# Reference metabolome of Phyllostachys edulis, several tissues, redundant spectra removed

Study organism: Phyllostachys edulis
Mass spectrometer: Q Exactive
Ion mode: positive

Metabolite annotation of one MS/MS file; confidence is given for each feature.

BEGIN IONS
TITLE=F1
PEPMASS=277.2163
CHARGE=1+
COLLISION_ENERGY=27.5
277.2163 100 C18H29O2+ (precursor)
93.0705 64 C7H9+
79.0550 46 C6H7+
81.0706 45 C6H9+
67.0551 44 C5H7+
107.0860 34 C8H11+
95.0861 30 C7H11+
91.0548 30 C7H7+
105.0703 25 C8H9+
55.0551 23 C4H7+
END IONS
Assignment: The ion is C18H29O2+. Estimated probability 1.00.

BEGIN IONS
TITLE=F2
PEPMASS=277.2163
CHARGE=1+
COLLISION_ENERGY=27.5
93.0705 100 C7H9+
79.0550 75 C6H7+
277.2163 62 C18H29O2+ (precursor)
107.0860 51 C8H11+
135.1170 46 C10H15+
121.1015 44 C9H13+
81.0706 35 C6H9+
67.0551 33 C5H7+
91.0548 26 C7H7+
149.1327 22 C11H17+
END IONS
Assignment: The ion is C18H29O2+. Class: Fatty Acyls. Estimated probability 1.00.

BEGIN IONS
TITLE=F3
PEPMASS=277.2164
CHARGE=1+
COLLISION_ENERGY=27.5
93.0705 100 C7H9+
277.2163 85 C18H29O2+ (precursor)
79.0549 68 C6H7+
81.0706 59 C6H9+
135.1170 56 C10H15+
107.0860 52 C8H11+
121.1015 46 C9H13+
67.0551 42 C5H7+
95.0861 36 C7H11+
91.0548 32 C7H7+
END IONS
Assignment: The ion is C18H29O2+. Estimated probability 1.00.

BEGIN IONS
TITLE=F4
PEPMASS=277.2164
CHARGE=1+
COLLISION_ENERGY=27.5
235.1694 100 C15H23O2+
93.0705 85 C7H9+
277.2159 74 C18H29O2+ (precursor)
79.0550 68 C6H7+
107.0860 46 C8H11+
135.1171 46 C10H15+
57.0708 44 C4H9+
81.0706 42 C6H9+
67.0551 38 C5H7+
121.1016 38 C9H13+
END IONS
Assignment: The ion is C18H29O2+. Estimated probability 1.00.

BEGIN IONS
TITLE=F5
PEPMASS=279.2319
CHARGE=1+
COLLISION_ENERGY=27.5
81.0706 100 C6H9+
67.0551 100 C5H7+
95.0861 70 C7H11+
109.1015 45 C8H13+
279.2321 34 C18H31O2+ (precursor)
123.1171 27 C9H15+
149.0235 14
79.0549 11 C6H7+
137.1325 10 C10H17+
93.0706 9 C7H9+
END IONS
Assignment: The ion is C18H31O2+. Class: Fatty Acyls. Estimated probability 1.00.

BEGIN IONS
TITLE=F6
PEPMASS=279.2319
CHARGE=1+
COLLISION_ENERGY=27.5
67.0551 100 C5H7+
81.0706 94 C6H9+
95.0861 79 C7H11+
109.1016 24 C8H13+
279.2322 20 C18H31O2+ (precursor)
123.1172 15 C9H15+
137.1327 11 C10H17+
79.0551 11 C6H7+
93.0706 11 C7H9+
69.0707 9 C5H9+
END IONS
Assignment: The ion is C18H31O2+. Class: Fatty Acyls. Estimated probability 1.00.

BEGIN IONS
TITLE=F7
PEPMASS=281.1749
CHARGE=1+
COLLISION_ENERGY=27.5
79.0550 100 C6H7+
67.0551 86 C5H7+
91.0549 73 C7H7+
93.0705 72 C7H9+
81.0706 68 C6H9+
105.0704 51 C8H9+
95.0861 45 C7H11+
147.1169 38 C11H15+
83.0499 36 C5H7O+
281.1749 36 C16H25O4+ (precursor)
END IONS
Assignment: The ion is C16H25O4+. Estimated probability 1.00.

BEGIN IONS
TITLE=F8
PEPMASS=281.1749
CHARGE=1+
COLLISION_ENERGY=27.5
79.0550 100 C6H7+
67.0551 86 C5H7+
93.0705 73 C7H9+
91.0549 68 C7H7+
81.0706 66 C6H9+
105.0704 55 C8H9+
95.0861 44 C7H11+
281.1740 37 C16H25O4+ (precursor)
83.0498 35 C5H7O+
147.1170 35 C11H15+
END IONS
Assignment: The ion is C16H25O4+. Estimated probability 1.00.

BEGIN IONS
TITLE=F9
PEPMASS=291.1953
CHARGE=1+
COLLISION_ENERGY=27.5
273.1849 100 C18H25O2+
291.1957 92 C18H27O3+ (precursor)
119.0859 84 C9H11+
79.0549 84 C6H7+
91.0549 83 C7H7+
81.0706 78 C6H9+
55.0551 64 C4H7+
147.0805 56 C10H11O+
67.0551 49 C5H7+
117.0703 43 C9H9+
END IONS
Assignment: The ion is C18H27O3+. Estimated probability 1.00.

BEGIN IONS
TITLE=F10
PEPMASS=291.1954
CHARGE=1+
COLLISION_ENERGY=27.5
151.0754 100 C9H11O2+
207.1380 66 C13H19O2+
291.1955 50 C18H27O3+ (precursor)
123.0807 37 C8H11O+
189.1274 28 C13H17O+
111.0808 25 C7H11O+
95.0861 16 C7H11+
233.1535 16 C15H21O2+
197.1172 15 C11H17O3+
145.1013 13 C11H13+
END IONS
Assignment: The ion is C18H27O3+. Estimated probability 0.99.

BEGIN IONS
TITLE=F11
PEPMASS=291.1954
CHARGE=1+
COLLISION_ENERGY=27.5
135.0806 100 C9H11O+
109.0652 64 C7H9O+
79.0549 43 C6H7+
291.1956 43 C18H27O3+ (precursor)
91.0548 31 C7H7+
67.0551 27 C5H7+
107.0860 25 C8H11+
95.0498 21 C6H7O+
273.1851 21 C18H25O2+
93.0705 21 C7H9+
END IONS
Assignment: The ion is C18H27O3+. Estimated probability 1.00.

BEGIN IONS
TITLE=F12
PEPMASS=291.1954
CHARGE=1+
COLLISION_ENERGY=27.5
151.0755 100 C9H11O2+
207.1381 63 C13H19O2+
291.1953 53 C18H27O3+ (precursor)
111.0809 41 C7H11O+
123.0807 40 C8H11O+
233.1537 33 C15H21O2+
189.1274 32 C13H17O+
197.1173 17 C11H17O3+
95.0860 16 C7H11+
107.0495 14 C7H7O+
END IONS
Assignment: The ion is C18H27O3+. Estimated probability 0.99.

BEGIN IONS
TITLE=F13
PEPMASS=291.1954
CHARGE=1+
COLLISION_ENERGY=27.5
109.0652 100 C7H9O+
291.1953 81 C18H27O3+ (precursor)
135.0806 48 C9H11O+
79.0549 43 C6H7+
273.1849 37 C18H25O2+
91.0548 36 C7H7+
81.0706 35 C6H9+
67.0550 33 C5H7+
105.0703 30 C8H9+
93.0704 29 C7H9+
END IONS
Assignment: The ion is C18H27O3+. Estimated probability 1.00.

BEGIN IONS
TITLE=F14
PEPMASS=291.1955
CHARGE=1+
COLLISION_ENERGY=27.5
291.1956 100 C18H27O3+ (precursor)
81.0706 59 C6H9+
79.0550 43 C6H7+
273.1850 38 C18H25O2+
93.0705 31 C7H9+
119.0858 30 C9H11+
67.0551 30 C5H7+
91.0548 30 C7H7+
105.0704 28 C8H9+
55.0551 23 C4H7+
END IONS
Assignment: The ion is C18H27O3+. Estimated probability 1.00.

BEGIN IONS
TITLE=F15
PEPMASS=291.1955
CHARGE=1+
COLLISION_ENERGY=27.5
291.1955 100 C18H27O3+ (precursor)
81.0706 90 C6H9+
79.0549 83 C6H7+
119.0859 77 C9H11+
91.0548 74 C7H7+
273.1850 64 C18H25O2+
93.0705 60 C7H9+
105.0703 58 C8H9+
131.0857 56 C10H11+
145.1013 53 C11H13+
END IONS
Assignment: The ion is C18H27O3+. Estimated probability 1.00.

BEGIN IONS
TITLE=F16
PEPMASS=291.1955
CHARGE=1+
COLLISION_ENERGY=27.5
291.1955 100 C18H27O3+ (precursor)
95.0861 88 C7H11+
67.0551 64 C5H7+
81.0706 63 C6H9+
273.1849 62 C18H25O2+
107.0496 52 C7H7O+
79.0550 52 C6H7+
93.0705 52 C7H9+
91.0549 46 C7H7+
105.0704 36 C8H9+
END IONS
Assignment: The ion is C18H27O3+. Estimated probability 1.00.

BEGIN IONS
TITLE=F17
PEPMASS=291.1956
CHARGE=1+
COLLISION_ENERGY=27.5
291.1955 100 C18H27O3+ (precursor)
107.0496 20 C7H7O+
55.0551 13 C4H7+
79.0550 12 C6H7+
273.1850 11 C18H25O2+
93.0705 11 C7H9+
81.0706 10 C6H9+
91.0548 10 C7H7+
67.0550 10 C5H7+
105.0704 10 C8H9+
END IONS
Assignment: The ion is C18H27O3+. Estimated probability 1.00.

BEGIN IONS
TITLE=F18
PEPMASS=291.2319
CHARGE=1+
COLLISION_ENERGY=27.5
93.0705 100 C7H9+
291.2316 100 C19H31O2+ (precursor)
81.0706 62 C6H9+
79.0549 61 C6H7+
107.0860 60 C8H11+
121.1015 54 C9H13+
135.1170 52 C10H15+
95.0861 42 C7H11+
67.0551 42 C5H7+
149.1327 40 C11H17+
END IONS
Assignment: The ion is C19H31O2+. Class: Fatty Acyls. Estimated probability 1.00.

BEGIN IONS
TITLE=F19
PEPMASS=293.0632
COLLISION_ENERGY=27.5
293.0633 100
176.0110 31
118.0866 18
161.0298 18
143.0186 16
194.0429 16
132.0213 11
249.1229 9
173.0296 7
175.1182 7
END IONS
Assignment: No confident match or formula.

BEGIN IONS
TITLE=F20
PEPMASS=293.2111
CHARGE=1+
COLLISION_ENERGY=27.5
97.1017 100 C7H13+
55.0551 92 C4H7+
125.0964 78 C8H13O+
189.1122 62
83.0862 52 C6H11+
107.0861 34 C8H11+
67.0550 33 C5H7+
275.2007 33 C18H27O2+
81.0706 32 C6H9+
79.0549 30 C6H7+
END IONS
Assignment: The ion is C18H29O3+. Class: Fatty Acyls. Estimated probability 1.00.
Ranked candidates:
- 10-OPDA, CCC=CCC1C=CC(=O)C1CCCCCCCC(=O)O as [M+H]+, p=9%
- 8-(3-hydroxy-5-oxo-2-pent-2-enylcyclopentyl)octanoic acid, CCC=CCC1C(O)CC(=O)C1CCCCCCCC(=O)O as [M+H-H2O]+, p=4%
- none of these, p=87%

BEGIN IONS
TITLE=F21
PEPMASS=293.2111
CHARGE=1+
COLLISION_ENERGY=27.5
275.2007 100 C18H27O2+
107.0860 69 C8H11+
79.0549 47 C6H7+
67.0551 40 C5H7+
55.0551 38 C4H7+
293.2111 36 C18H29O3+ (precursor)
81.0706 36 C6H9+
105.0703 36 C8H9+
93.0704 31 C7H9+
91.0548 29 C7H7+
END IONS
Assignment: The ion is C18H29O3+. Estimated probability 0.99.

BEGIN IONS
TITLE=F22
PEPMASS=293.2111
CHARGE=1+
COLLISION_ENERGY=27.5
275.2008 100 C18H27O2+
293.2110 87 C18H29O3+ (precursor)
107.0860 81 C8H11+
79.0549 66 C6H7+
67.0551 61 C5H7+
95.0861 60 C7H11+
81.0706 57 C6H9+
95.0497 55 C6H7O+
91.0549 52 C7H7+
55.0551 51 C4H7+
END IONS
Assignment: The ion is C18H29O3+. Class: Fatty Acyls. Estimated probability 1.00.

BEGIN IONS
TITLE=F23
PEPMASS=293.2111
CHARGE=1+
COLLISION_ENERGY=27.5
81.0706 100 C6H9+
275.2007 73 C18H27O2+
67.0551 49 C5H7+
79.0550 42 C6H7+
293.2112 39 C18H29O3+ (precursor)
105.0703 38 C8H9+
119.0860 35 C9H11+
91.0549 34 C7H7+
93.0706 30 C7H9+
95.0862 28 C7H11+
END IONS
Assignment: The ion is C18H29O3+. Class: Fatty Acyls. Estimated probability 1.00.

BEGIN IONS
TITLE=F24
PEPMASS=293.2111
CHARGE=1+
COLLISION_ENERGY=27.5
275.2007 100 C18H27O2+
81.0706 31 C6H9+
293.2111 30 C18H29O3+ (precursor)
67.0551 28 C5H7+
105.0703 24 C8H9+
69.0707 24 C5H9+
93.0705 24 C7H9+
95.0861 21 C7H11+
79.0549 20 C6H7+
91.0548 18 C7H7+
END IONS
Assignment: Ion C18H29O3+, likely [M+H]+ of C18H28O3; structure open. Class: Fatty Acyls. Estimated probability 0.82.

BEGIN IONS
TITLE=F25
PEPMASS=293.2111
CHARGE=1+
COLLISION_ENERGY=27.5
275.2008 100 C18H27O2+
79.0550 92 C6H7+
149.0963 86 C10H13O+
55.0551 72 C4H7+
107.0860 68 C8H11+
125.0964 66 C8H13O+
67.0551 56 C5H7+
93.0705 51 C7H9+
107.0496 51 C7H7O+
81.0706 50 C6H9+
END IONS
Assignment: The ion is C18H29O3+. Class: Fatty Acyls. Estimated probability 1.00.

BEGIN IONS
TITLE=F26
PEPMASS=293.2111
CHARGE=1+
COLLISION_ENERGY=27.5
125.0964 100 C8H13O+
293.2109 91 C18H29O3+ (precursor)
55.0188 75 C3H3O+
81.0705 72 C6H9+
55.0551 70 C4H7+
95.0497 66 C6H7O+
275.2007 59 C18H27O2+
67.0551 57 C5H7+
79.0549 54 C6H7+
93.0705 47 C7H9+
END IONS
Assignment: The ion is C18H29O3+. Class: Fatty Acyls. Estimated probability 1.00.

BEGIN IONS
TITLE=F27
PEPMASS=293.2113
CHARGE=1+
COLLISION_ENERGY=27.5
81.0706 100 C6H9+
275.2009 69 C18H27O2+
293.2111 59 C18H29O3+ (precursor)
67.0551 54 C5H7+
79.0550 51 C6H7+
119.0858 41 C9H11+
95.0861 35 C7H11+
105.0704 35 C8H9+
69.0707 33 C5H9+
91.0548 33 C7H7+
END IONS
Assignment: The ion is C18H29O3+. Class: Fatty Acyls. Estimated probability 1.00.

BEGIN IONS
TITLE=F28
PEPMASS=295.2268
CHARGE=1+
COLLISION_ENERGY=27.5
277.2161 100 C18H29O2+
81.0342 89 C5H5O+
67.0551 75 C5H7+
81.0706 62 C6H9+
151.1119 57 C10H15O+
93.0704 57 C7H9+
95.0497 54 C6H7O+
79.0549 50 C6H7+
69.0707 45 C5H9+
55.0551 37 C4H7+
END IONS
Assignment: The ion is C18H31O3+. Estimated probability 1.00.

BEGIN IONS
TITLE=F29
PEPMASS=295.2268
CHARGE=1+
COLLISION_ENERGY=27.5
67.0551 100 C5H7+
277.2163 90 C18H29O2+
295.2271 77 C18H31O3+ (precursor)
81.0706 77 C6H9+
93.0704 63 C7H9+
95.0861 58 C7H11+
55.0551 56 C4H7+
79.0550 50 C6H7+
69.0707 43 C5H9+
107.0860 37 C8H11+
END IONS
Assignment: The ion is C18H31O3+. Estimated probability 1.00.

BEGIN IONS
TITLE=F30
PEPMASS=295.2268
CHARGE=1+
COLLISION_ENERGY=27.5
179.1432 100 C12H19O+
93.0705 57 C7H9+
81.0707 56 C6H9+
67.0551 44 C5H7+
277.2162 43 C18H29O2+
135.1171 38 C10H15+
71.0864 36 C5H11+
79.0549 36 C6H7+
107.0862 33 C8H11+
121.1016 31 C9H13+
END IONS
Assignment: Ion C18H31O3+, likely [M+H]+ of C18H30O3; structure open. Estimated probability 0.74.

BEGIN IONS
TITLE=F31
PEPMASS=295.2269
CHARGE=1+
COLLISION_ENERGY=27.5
67.0551 100 C5H7+
277.2162 99 C18H29O2+
295.2271 98 C18H31O3+ (precursor)
95.0861 92 C7H11+
81.0706 83 C6H9+
93.0704 72 C7H9+
55.0551 62 C4H7+
79.0549 60 C6H7+
69.0706 54 C5H9+
123.0807 42 C8H11O+
END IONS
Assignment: The ion is C18H31O3+. Estimated probability 1.00.

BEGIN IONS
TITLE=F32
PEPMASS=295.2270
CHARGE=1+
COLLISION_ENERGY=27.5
67.0551 100 C5H7+
81.0706 88 C6H9+
277.2165 83 C18H29O2+
93.0706 65 C7H9+
55.0552 60 C4H7+
95.0861 58 C7H11+
79.0550 57 C6H7+
295.2269 51 C18H31O3+ (precursor)
69.0707 46 C5H9+
91.0549 36 C7H7+
END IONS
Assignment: The ion is C18H31O3+. Estimated probability 1.00.

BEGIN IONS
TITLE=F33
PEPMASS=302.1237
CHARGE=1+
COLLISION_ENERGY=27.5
140.0707 100 C7H10NO2+
182.0814 70 C9H12NO3+
95.0497 54 C6H7O+
85.0291 45 C4H5O2+
112.0761 43 C6H10NO+
97.0289 41 C5H5O2+
67.0551 34 C5H7+
69.0343 16 C4H5O+
206.0814 14 C11H12NO3+
69.0706 9 C5H9+
END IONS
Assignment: The ion is C13H20NO7+. Estimated probability 1.00.

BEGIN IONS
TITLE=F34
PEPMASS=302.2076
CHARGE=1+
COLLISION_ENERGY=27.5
72.0816 100 C4H10N+
143.1180 66 C7H15N2O+
171.1130 26 C8H15N2O2+
86.0971 19 C5H12N+
132.1020 5 C6H14NO2+
55.0551 5 C4H7+
157.1338 5 C8H17N2O+
70.0659 3
185.1288 2
130.0655 2
END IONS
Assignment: Ion C14H28N3O4+, likely [M+H]+ of C14H27N3O4; structure open. Estimated probability 0.98.
Ranked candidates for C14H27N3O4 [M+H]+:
- Ala-Val-Ile, CCC(C)C(NC(=O)C(NC(=O)C(C)N)C(C)C)C(=O)O, p=18%
- Ala-Val-Leu, CC(C)CC(NC(=O)C(NC(=O)C(C)N)C(C)C)C(=O)O, p=12%
- none of these, p=70%

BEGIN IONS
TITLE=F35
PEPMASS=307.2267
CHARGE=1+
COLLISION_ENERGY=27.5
275.2007 100 C18H27O2+
67.0551 99 C5H7+
81.0706 94 C6H9+
79.0549 60 C6H7+
95.0862 60 C7H11+
105.0704 60 C8H9+
91.0548 57 C7H7+
93.0705 55 C7H9+
133.1014 55 C10H13+
55.0551 53 C4H7+
END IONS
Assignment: The ion is C19H31O3+. Estimated probability 1.00.
Ranked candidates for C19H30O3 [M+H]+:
- CCC=CCC1C(=O)C=CC1CCCCCCCC(=O)OC, p=10%
- none of these, p=90%

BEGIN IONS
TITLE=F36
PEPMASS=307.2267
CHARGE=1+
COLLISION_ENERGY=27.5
275.2007 100 C18H27O2+
81.0706 90 C6H9+
307.2274 74 C19H31O3+ (precursor)
67.0551 68 C5H7+
91.0548 54 C7H7+
79.0550 54 C6H7+
105.0704 52 C8H9+
93.0705 51 C7H9+
95.0861 50 C7H11+
119.0860 47 C9H11+
END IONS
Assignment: The ion is C19H31O3+. Estimated probability 1.00.
Ranked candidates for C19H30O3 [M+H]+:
- CCC=CCC1C(=O)C=CC1CCCCCCCC(=O)OC, p=10%
- none of these, p=90%

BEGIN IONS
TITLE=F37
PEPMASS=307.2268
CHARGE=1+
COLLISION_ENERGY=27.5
307.2264 100 C19H31O3+ (precursor)
275.2006 49 C18H27O2+
105.0703 44 C8H9+
91.0548 39 C7H7+
93.0705 37 C7H9+
119.0859 35 C9H11+
81.0706 29 C6H9+
67.0551 27 C5H7+
79.0549 26 C6H7+
95.0860 24 C7H11+
END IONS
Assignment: The ion is C19H31O3+. Estimated probability 1.00.
Ranked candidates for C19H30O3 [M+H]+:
- CCC=CCC1C(=O)C=CC1CCCCCCCC(=O)OC, p=10%
- none of these, p=90%

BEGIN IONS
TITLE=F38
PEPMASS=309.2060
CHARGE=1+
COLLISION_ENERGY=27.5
107.0496 100 C7H7O+
135.0806 48 C9H11O+
79.0550 46 C6H7+
67.0551 29 C5H7+
291.1956 26 C18H27O3+
81.0706 25 C6H9+
109.1017 23 C8H13+
93.0705 22 C7H9+
55.0551 21 C4H7+
119.0860 20 C9H11+
END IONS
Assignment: The ion is C18H29O4+. Estimated probability 1.00.
